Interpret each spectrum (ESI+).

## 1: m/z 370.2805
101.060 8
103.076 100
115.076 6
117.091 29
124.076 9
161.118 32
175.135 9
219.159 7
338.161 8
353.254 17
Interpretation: C17H40NO7+; most likely C17H36O7 as [M+NH4]+. No structure assigned. Likely class: Organooxygen compounds. Retention 339 s.
Chance of each structure for C17H36O7 [M+NH4]+: CC(O)COC(C)COC(C)COC(C)COC(C)COCCO (in silico) 7% | OCCCOCCCOCCCOCCCOCCOCCCO (in silico) 3% | not listed 90%
Annotated peaks: 101.060 = C5H9O2+ | 103.076 = C5H11O2+ | 115.076 = C6H11O2+ | 117.091 = C6H13O2+ | 161.118 = C8H17O3+ | 353.254 = C17H37O7+

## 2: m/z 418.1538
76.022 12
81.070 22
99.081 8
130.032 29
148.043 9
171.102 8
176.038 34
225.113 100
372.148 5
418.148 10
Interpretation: Formula only (level 4): ion C18H28NO8S+; adduct uncertain. Retention 366 s.
Annotated peaks: 76.022 = C2H6NS+ | 81.070 = C6H9+ | 99.081 = C6H11O+ | 130.032 = C5H8NOS+ | 148.043 = C5H10NO2S+ | 171.102 = C9H15O3+ | 176.038 = C6H10NO3S+ | 225.113 = C12H17O4+ | 372.148 = C17H26NO6S+

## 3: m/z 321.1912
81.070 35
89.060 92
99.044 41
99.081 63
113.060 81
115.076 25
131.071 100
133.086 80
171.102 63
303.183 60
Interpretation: C15H29O7+; most likely C15H28O7 as [M+H]+. No structure assigned. Retention 340 s.
Annotated peaks: 81.070 = C6H9+ | 89.060 = C4H9O2+ | 99.044 = C5H7O2+ | 99.081 = C6H11O+ | 113.060 = C6H9O2+ | 115.076 = C6H11O2+ | 131.071 = C6H11O3+ | 171.102 = C9H15O3+

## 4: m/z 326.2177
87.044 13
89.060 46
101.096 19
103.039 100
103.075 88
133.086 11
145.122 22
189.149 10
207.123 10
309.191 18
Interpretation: C14H32NO7+; most likely C14H28O7 as [M+NH4]+. No structure assigned. Retention 362 s.
Chance of each structure for C14H28O7 [M+NH4]+: 2-[2-[2-[2-(2-butoxyethoxy)ethoxy]ethoxy]ethoxy]acetic acid, CCCCOCCOCCOCCOCCOCC(=O)O 46% | not listed 54%
Annotated peaks: 87.044 = C4H7O2+ | 89.060 = C4H9O2+ | 101.096 = C6H13O+ | 103.039 = C4H7O3+ | 103.075 = C5H11O2+ | 145.122 = C8H17O2+ | 189.149 = C10H21O3+ | 207.123 = C9H19O5+ | 309.191 = C14H29O7+

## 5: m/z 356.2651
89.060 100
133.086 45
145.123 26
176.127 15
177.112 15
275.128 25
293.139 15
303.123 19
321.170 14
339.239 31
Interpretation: C16H38NO7+; most likely C16H34O7 as [M+NH4]+. No structure assigned. Likely class: Organooxygen compounds. Retention 368 s.
Chance of each structure for C16H34O7 [M+NH4]+: CCCCOCCOCCOCCOCCOCCOCCO 35% | CC(C)COCCOCCOCCOCCOCCOCCO 3% | not listed 62%
Annotated peaks: 89.060 = C4H9O2+ | 145.123 = C8H17O2+ | 177.112 = C8H17O4+ | 339.239 = C16H35O7+

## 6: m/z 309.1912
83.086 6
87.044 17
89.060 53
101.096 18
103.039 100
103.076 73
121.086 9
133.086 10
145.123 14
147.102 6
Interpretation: C14H29O7+; most likely C14H28O7 as [M+H]+. No structure assigned. Retention 363 s.
Annotated peaks: 83.086 = C6H11+ | 87.044 = C4H7O2+ | 89.060 = C4H9O2+ | 101.096 = C6H13O+ | 103.039 = C4H7O3+ | 103.076 = C5H11O2+ | 121.086 = C5H13O3+ | 145.123 = C8H17O2+ | 147.102 = C7H15O3+

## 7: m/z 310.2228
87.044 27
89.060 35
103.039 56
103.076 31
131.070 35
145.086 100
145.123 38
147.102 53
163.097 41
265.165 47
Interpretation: Composition C14H32NO6+; not identified further. Retention 351 s.
Annotated peaks: 87.044 = C4H7O2+ | 89.060 = C4H9O2+ | 103.039 = C4H7O3+ | 103.076 = C5H11O2+ | 131.070 = C6H11O3+ | 145.086 = C7H13O3+ | 145.123 = C8H17O2+ | 147.102 = C7H15O3+ | 163.097 = C7H15O4+ | 265.165 = C12H25O6+

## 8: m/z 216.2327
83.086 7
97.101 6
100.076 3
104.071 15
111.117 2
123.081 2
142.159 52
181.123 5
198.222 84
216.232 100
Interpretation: C13H30NO+; most likely C13H29NO as [M+H]+. No structure assigned. Retention 356 s.
Annotated peaks: 83.086 = C6H11+ | 97.101 = C7H13+ | 142.159 = C9H20N+ | 198.222 = C13H28N+ | 216.232 = C13H30NO+ (precursor)

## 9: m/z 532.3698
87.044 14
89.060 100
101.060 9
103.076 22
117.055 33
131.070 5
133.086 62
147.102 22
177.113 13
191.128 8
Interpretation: C24H54NO11+; most likely C24H50O11 as [M+NH4]+. No structure assigned. Likely class: Organooxygen compounds. Retention 339 s.
Chance of each structure for C24H50O11 [M+NH4]+: COCCOCCOCCOCCOCCOCCOCCOCCOCCOCCOC(C)C 11% | not listed 89%
Annotated peaks: 87.044 = C4H7O2+ | 89.060 = C4H9O2+ | 101.060 = C5H9O2+ | 103.076 = C5H11O2+ | 117.055 = C5H9O3+ | 131.070 = C6H11O3+ | 147.102 = C7H15O3+ | 177.113 = C8H17O4+ | 191.128 = C9H19O4+

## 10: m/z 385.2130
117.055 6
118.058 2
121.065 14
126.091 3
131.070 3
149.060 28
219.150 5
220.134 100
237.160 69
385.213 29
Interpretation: Composition C22H29N2O4+; not identified further. Retention 347 s.
Annotated peaks: 117.055 = C5H9O3+ | 121.065 = C8H9O+ | 149.060 = C9H9O2+ | 219.150 = C13H19N2O+ | 220.134 = C13H18NO2+ | 237.160 = C13H21N2O2+ | 385.213 = C22H29N2O4+ (precursor)

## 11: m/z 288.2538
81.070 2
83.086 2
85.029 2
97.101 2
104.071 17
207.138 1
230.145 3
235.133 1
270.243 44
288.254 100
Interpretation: C16H34NO3+; most likely C16H33NO3 as [M+H]+. No structure assigned. Retention 350 s.
Chance of each structure for C16H33NO3 [M+H]+: carboxymethyl-(2-hydroxydodecyl)-dimethylazanium, CCCCCCCCCCC(O)C[N+](C)(C)CC(=O)[O-] 30% | not listed 70%
Annotated peaks: 83.086 = C6H11+ | 97.101 = C7H13+ | 104.071 = C4H10NO2+ | 270.243 = C16H32NO2+ | 288.254 = C16H34NO3+ (precursor)

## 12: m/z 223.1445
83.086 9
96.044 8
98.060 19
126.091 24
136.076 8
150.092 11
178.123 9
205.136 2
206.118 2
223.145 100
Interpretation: Composition C12H19N2O2+; not identified further. Retention 355 s.
Annotated peaks: 83.086 = C6H11+ | 96.044 = C5H6NO+ | 98.060 = C5H8NO+ | 126.091 = C7H12NO+ | 136.076 = C8H10NO+ | 150.092 = C9H12NO+ | 178.123 = C11H16NO+ | 206.118 = C12H16NO2+ | 223.145 = C12H19N2O2+ (precursor)

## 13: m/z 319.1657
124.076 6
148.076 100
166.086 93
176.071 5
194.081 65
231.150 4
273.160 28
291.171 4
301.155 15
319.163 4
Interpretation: C17H23N2O4+; most likely C17H22N2O4 as [M+H]+. No structure assigned. Retention 357 s.
Annotated peaks: 124.076 = C7H10NO+ | 148.076 = C9H10NO+ | 166.086 = C9H12NO2+ | 176.071 = C10H10NO2+ | 194.081 = C10H12NO3+ | 273.160 = C16H21N2O2+ | 301.155 = C17H21N2O3+ | 319.163 = C17H23N2O4+ (precursor)

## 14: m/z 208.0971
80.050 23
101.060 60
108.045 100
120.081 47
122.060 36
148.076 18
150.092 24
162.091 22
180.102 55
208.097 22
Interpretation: Composition C11H14NO3+; not identified further. Retention 353 s.
Chance of each structure: 5-[2-formyl-5-(hydroxymethyl)pyrrol-1-yl]pentanoic acid, O=Cc1ccc(CO)n1CCCCC(=O)O as [M+H-H2O]+ (in silico) 6% | CC(C)C1C(=O)OCc2ccc(C=O)n21 as [M+H]+ 6% | CC(CC(=O)O)Cn1c(C=O)ccc1CO as [M+H-H2O]+ (in silico) 3% | not listed 85%
Annotated peaks: 80.050 = C5H6N+ | 101.060 = C5H9O2+ | 108.045 = C6H6NO+ | 120.081 = C8H10N+ | 122.060 = C7H8NO+ | 148.076 = C9H10NO+ | 150.092 = C9H12NO+ | 162.091 = C10H12NO+ | 180.102 = C10H14NO2+ | 208.097 = C11H14NO3+ (precursor)

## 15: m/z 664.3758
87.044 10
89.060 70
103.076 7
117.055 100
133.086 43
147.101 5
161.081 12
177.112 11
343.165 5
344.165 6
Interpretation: C28H58NO16+; most likely C28H54O16 as [M+NH4]+. No structure assigned. Likely class: Carboxylic acids and derivatives. Retention 361 s.
Chance of each structure for C28H54O16 [M+NH4]+: COC(=O)COCCOCCOCCOCCOCCOCCOCCOCCOCCOCCOCCOCC(=O)OC 46% | O=C(O)CCOCCOCCOCCOCCOCCOCCOCCOCCOCCOCCOCCOCCC(=O)O 20% | not listed 34%
Annotated peaks: 87.044 = C4H7O2+ | 89.060 = C4H9O2+ | 103.076 = C5H11O2+ | 117.055 = C5H9O3+ | 147.101 = C7H15O3+ | 161.081 = C7H13O4+ | 177.112 = C8H17O4+ | 344.165 = C23H22NO2+

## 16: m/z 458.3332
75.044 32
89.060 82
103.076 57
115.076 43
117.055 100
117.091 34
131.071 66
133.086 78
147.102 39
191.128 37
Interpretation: C21H48NO9+; most likely C21H44O9 as [M+NH4]+. No structure assigned. Retention 348 s.
Annotated peaks: 75.044 = C3H7O2+ | 89.060 = C4H9O2+ | 103.076 = C5H11O2+ | 115.076 = C6H11O2+ | 117.055 = C5H9O3+ | 117.091 = C6H13O2+ | 131.071 = C6H11O3+ | 147.102 = C7H15O3+ | 191.128 = C9H19O4+

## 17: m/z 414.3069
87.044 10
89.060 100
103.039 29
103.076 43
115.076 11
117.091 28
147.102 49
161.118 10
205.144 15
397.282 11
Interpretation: C19H44NO8+; most likely C19H40O8 as [M+NH4]+. No structure assigned. Likely class: Organooxygen compounds. Retention 349 s.
Annotated peaks: 87.044 = C4H7O2+ | 89.060 = C4H9O2+ | 103.039 = C4H7O3+ | 103.076 = C5H11O2+ | 115.076 = C6H11O2+ | 117.091 = C6H13O2+ | 147.102 = C7H15O3+ | 161.118 = C8H17O3+ | 205.144 = C10H21O4+

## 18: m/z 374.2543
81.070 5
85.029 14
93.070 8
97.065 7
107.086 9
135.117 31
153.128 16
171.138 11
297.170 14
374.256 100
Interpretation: Level 3: CAR 12:1;O2 | C19H35NO6 | [M+H]+. The places of the oxygens and of any double bond are not determined. Retention 341 s.
Annotated peaks: 81.070 = C6H9+ | 85.029 = C4H5O2+ | 93.070 = C7H9+ | 97.065 = C6H9O+ | 107.086 = C8H11+ | 135.117 = C10H15+ | 153.128 = C10H17O+ | 171.138 = C10H19O2+ | 297.170 = C16H25O5+ | 374.256 = C19H36NO6+ (precursor)

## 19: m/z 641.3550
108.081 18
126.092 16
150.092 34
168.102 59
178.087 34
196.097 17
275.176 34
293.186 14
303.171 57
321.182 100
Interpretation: Composition C34H49N4O8+; not identified further. Another ion of the same compound would help confirm this. Retention 364 s.
Annotated peaks: 108.081 = C7H10N+ | 126.092 = C7H12NO+ | 150.092 = C9H12NO+ | 168.102 = C9H14NO2+ | 178.087 = C10H12NO2+ | 196.097 = C10H14NO3+ | 275.176 = C16H23N2O2+ | 293.186 = C16H25N2O3+ | 303.171 = C17H23N2O3+ | 321.182 = C17H25N2O4+

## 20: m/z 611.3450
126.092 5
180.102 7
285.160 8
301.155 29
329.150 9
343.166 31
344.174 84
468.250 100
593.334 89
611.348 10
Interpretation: C33H47N4O7+; most likely C33H46N4O7 as [M+H]+. No structure assigned. Likely class: Tetrapyrroles and derivatives. Retention 366 s.
Annotated peaks: 126.092 = C7H12NO+ | 180.102 = C10H14NO2+ | 285.160 = C17H21N2O2+ | 301.155 = C17H21N2O3+ | 329.150 = C18H21N2O4+ | 343.166 = C19H23N2O4+ | 344.174 = C19H24N2O4+• | 468.250 = C26H34N3O5+ | 593.334 = C33H45N4O6+ | 611.348 = C33H47N4O7+ (precursor)

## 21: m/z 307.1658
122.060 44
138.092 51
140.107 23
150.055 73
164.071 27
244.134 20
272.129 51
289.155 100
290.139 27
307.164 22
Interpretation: Composition C16H23N2O4+; not identified further. Retention 345 s.
Annotated peaks: 122.060 = C7H8NO+ | 138.092 = C8H12NO+ | 140.107 = C8H14NO+ | 150.055 = C8H8NO2+ | 164.071 = C9H10NO2+ | 244.134 = C15H18NO2+ | 272.129 = C16H18NO3+ | 289.155 = C16H21N2O3+ | 290.139 = C16H20NO4+ | 307.164 = C16H23N2O4+ (precursor)

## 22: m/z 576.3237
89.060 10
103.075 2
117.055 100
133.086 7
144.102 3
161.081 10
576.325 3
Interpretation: C24H50NO14+; most likely C24H46O14 as [M+NH4]+. No structure assigned. Likely class: Carboxylic acids and derivatives. Retention 344 s.
Chance of each structure for C24H46O14 [M+NH4]+: O=C(O)CCOCCOCCOCCOCCOCCOCCOCCOCCOCCOCCC(=O)O 24% | COC(=O)COCCOCCOCCOCCOCCOCCOCCOCCOCCOCC(=O)OC 22% | not listed 54%
Annotated peaks: 89.060 = C4H9O2+ | 117.055 = C5H9O3+ | 161.081 = C7H13O4+ | 576.325 = C24H50NO14+ (precursor)

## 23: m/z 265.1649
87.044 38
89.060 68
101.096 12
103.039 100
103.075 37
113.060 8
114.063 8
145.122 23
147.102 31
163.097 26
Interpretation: C12H25O6+; most likely C12H24O6 as [M+H]+. No structure assigned. Likely class: Carboxylic acids and derivatives. Retention 352 s.
Chance of each structure for C12H24O6 [M+H]+: 2-[2-[2-(2-butoxyethoxy)ethoxy]ethoxy]acetic acid, CCCCOCCOCCOCCOCC(=O)O 18% | not listed 82%
Annotated peaks: 87.044 = C4H7O2+ | 89.060 = C4H9O2+ | 101.096 = C6H13O+ | 103.039 = C4H7O3+ | 103.075 = C5H11O2+ | 113.060 = C6H9O2+ | 145.122 = C8H17O2+ | 147.102 = C7H15O3+ | 163.097 = C7H15O4+

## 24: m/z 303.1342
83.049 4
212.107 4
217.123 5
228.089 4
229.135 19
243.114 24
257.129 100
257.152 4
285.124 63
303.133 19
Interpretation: Composition C16H19N2O4+; not identified further. Retention 351 s.
Annotated peaks: 212.107 = C14H14NO+ | 217.123 = C14H17O2+ | 229.135 = C14H17N2O+ | 243.114 = C14H15N2O2+ | 257.129 = C15H17N2O2+ | 285.124 = C16H17N2O3+ | 303.133 = C16H19N2O4+ (precursor)

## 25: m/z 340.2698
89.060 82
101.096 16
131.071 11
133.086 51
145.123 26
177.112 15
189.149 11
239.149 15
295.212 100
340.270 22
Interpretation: C16H38NO6+; most likely C16H34O6 as [M+NH4]+. No structure assigned. Likely class: Organooxygen compounds. Retention 352 s.
Chance of each structure for C16H34O6 [M+NH4]+: CCCCOCCOCCOCCOCCOCCOCC 8% | 2-[2-[2-[2-(2-hexoxyethoxy)ethoxy]ethoxy]ethoxy]ethanol, CCCCCCOCCOCCOCCOCCOCCO 8% | not listed 84%
Annotated peaks: 89.060 = C4H9O2+ | 101.096 = C6H13O+ | 131.071 = C6H11O3+ | 145.123 = C8H17O2+ | 177.112 = C8H17O4+ | 239.149 = C10H23O6+ | 295.212 = C14H31O6+ | 340.270 = C16H38NO6+ (precursor)

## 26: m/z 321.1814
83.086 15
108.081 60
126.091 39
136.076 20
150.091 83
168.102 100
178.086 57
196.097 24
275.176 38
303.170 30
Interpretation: Composition C17H25N2O4+; not identified further. Retention 361 s.
Annotated peaks: 83.086 = C6H11+ | 108.081 = C7H10N+ | 126.091 = C7H12NO+ | 136.076 = C8H10NO+ | 150.091 = C9H12NO+ | 168.102 = C9H14NO2+ | 178.086 = C10H12NO2+ | 196.097 = C10H14NO3+ | 275.176 = C16H23N2O2+ | 303.170 = C17H23N2O3+

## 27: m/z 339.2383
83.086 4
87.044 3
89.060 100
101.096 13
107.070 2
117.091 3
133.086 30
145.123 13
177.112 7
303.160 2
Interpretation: Composition C16H35O7+; not identified further. Likely class: Organooxygen compounds. Retention 364 s.
Annotated peaks: 89.060 = C4H9O2+ | 101.096 = C6H13O+ | 145.123 = C8H17O2+ | 177.112 = C8H17O4+

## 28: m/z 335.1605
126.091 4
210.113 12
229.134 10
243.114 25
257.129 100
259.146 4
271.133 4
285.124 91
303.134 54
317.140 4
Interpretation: C17H23N2O5+; most likely C17H22N2O5 as [M+H]+. No structure assigned. Retention 351 s.
Annotated peaks: 210.113 = C11H16NO3+ | 229.134 = C14H17N2O+ | 243.114 = C14H15N2O2+ | 257.129 = C15H17N2O2+ | 285.124 = C16H17N2O3+ | 303.134 = C16H19N2O4+

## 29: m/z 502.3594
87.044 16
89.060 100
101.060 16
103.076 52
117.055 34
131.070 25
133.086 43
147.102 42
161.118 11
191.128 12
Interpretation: C23H52NO10+; most likely C23H48O10 as [M+NH4]+. No structure assigned. Likely class: Organooxygen compounds. Retention 358 s.
Annotated peaks: 87.044 = C4H7O2+ | 89.060 = C4H9O2+ | 101.060 = C5H9O2+ | 103.076 = C5H11O2+ | 117.055 = C5H9O3+ | 131.070 = C6H11O3+ | 147.102 = C7H15O3+ | 161.118 = C8H17O3+ | 191.128 = C9H19O4+

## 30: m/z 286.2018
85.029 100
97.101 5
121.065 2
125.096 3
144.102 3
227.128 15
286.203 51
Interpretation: Composition C15H28NO4+; not identified further. Likely class: Fatty Acyls. Retention 344 s.
Annotated peaks: 85.029 = C4H5O2+ | 97.101 = C7H13+ | 227.128 = C12H19O4+ | 286.203 = C15H28NO4+ (precursor)

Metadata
Source given for the study: environmental samples
Acquired on: Q Exactive
Preparation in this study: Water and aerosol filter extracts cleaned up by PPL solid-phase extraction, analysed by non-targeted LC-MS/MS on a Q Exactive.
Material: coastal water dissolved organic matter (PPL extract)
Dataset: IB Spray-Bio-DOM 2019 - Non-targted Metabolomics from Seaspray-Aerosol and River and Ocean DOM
